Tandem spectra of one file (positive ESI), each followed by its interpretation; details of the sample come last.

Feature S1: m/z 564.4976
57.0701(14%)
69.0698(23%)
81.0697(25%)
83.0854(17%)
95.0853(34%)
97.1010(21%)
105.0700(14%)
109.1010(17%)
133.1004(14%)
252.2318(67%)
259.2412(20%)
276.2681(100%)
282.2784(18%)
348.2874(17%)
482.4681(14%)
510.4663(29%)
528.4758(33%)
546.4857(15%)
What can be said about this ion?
Fragments: 276.2681 C19H34N+, 252.2318 C16H30NO+. Ion formula C35H66NO4+; adduct and structure open. It comes off at 10.1 min.

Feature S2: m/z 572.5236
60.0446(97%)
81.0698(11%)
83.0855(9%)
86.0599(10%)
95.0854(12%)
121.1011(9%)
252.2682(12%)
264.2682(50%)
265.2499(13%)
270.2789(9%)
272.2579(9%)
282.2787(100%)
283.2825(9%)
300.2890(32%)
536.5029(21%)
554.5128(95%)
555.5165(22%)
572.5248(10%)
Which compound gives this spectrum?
Ion C34H70NO5+, likely [M+H]+ of C34H69NO5; structure open. Likely class: Sphingolipids. It comes off at 10.1 min.

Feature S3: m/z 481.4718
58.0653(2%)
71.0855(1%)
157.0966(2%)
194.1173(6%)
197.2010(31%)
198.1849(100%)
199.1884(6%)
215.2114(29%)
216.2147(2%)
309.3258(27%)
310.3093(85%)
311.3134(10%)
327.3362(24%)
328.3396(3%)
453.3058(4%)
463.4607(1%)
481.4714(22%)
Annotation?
Main product ions: 310.3093 C20H40NO+, 198.1849 C12H24NO+, 197.2010 C12H25N2+. Formula C30H60N2O2 ([M+H]+), rings plus double bonds: 2. No structure assigned. It comes off at 10.0 min.

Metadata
Organism: Alternaria
Mass spectrometer: Q Exactive
Study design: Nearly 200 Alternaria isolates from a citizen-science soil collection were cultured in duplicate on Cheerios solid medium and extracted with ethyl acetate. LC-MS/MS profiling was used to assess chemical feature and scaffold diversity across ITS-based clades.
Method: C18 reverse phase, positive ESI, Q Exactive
Time: 3 weeks
Extract: ethyl acetate
Material: fungal culture extract
Title: Chemical and Genetic Fungal Diversity
